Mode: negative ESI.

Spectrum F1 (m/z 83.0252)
40.0194 | 9 [C2H2N- (HNCO lost)]
41.0146 | 35
41.9986 | 11 [CNO- (C2H3N lost)]
83.0252 | 100 [C3H3N2O- (precursor)]
Call: Composition C3H3N2O-; not identified further. Confidence 1.00. Retention time: 19.6 min. CE 77.

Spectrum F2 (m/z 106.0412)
41.0146 | 70
55.9626 | 2
64.0194 | 11 [C4H2N- (CH2N2 lost)]
65.0146 | 12 [C3HN2- (C2H3N lost)]
71.9924 | 2
106.0412 | 100 [C5H4N3- (precursor)]
Call: Composition C5H4N3-; not identified further. Confidence 1.00. Retention time: 19.6 min. CE 77.

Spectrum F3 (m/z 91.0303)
40.0193 | 28
47.9055 | 16
50.0011 | 20
50.0038 | 71 [C3N- (C2H3N lost)]
64.0071 | 25 [C3N2-•]
64.0193 | 21 [C4H2N- (HCN lost)]
67.8845 | 16
91.0303 | 100 [C5H3N2- (precursor)]
Call: C5H3N2-; most likely C5H4N2 as [M-H]-. No structure assigned. Confidence 0.97. Retention time: 19.6 min. CE 77.
Possible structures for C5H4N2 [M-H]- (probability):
- Pyrrole-2-carbonitrile, N#Cc1ccc[nH]1: 9%
- 1H-pyrrole-3-carbonitrile, N#Cc1cc[nH]c1: 7%
- something else: 84%

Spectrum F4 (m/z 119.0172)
52.9664 | 3
59.9675 | 11
60.9754 | 13 [CHOS- (C3H6O lost)]
76.9702 | 69 [CHO2S- (C3H6 lost)]
94.9810 | 5
101.0067 | 8 [C4H5OS- (H2O lost)]
119.0172 | 100 [C4H7O2S- (precursor)]
Call: Ion formula probably C4H7O2S-. Likely class: Sulfonyls. Confidence 0.51. Retention time: 19.6 min. CE 77.

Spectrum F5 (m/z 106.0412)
41.0146 | 51
64.0069 | 2
64.0194 | 6 [C4H2N- (CH2N2 lost)]
65.0146 | 10 [C3HN2- (C2H3N lost)]
106.0413 | 100 [C5H4N3- (precursor)]
Call: C5H4N3-; most likely C5H5N3 as [M-H]-. No structure assigned. Confidence 0.90. Retention time: 19.6 min. CE 77.
Possible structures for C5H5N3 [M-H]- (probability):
- 5-ethynyl-1H-imidazol-2-amine, C#Cc1cnc(N)[nH]1: 10%
- CC(CC#N)=NC#N (in silico): 4%
- something else: 86%

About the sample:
Organism: Escherichia coli
Acquired on: Thermo Orbitrap Exploris 240
Material: bacterial cell pellet
Time: 2 h
Dose: 4x MIC
Strain: clinical isolate
Data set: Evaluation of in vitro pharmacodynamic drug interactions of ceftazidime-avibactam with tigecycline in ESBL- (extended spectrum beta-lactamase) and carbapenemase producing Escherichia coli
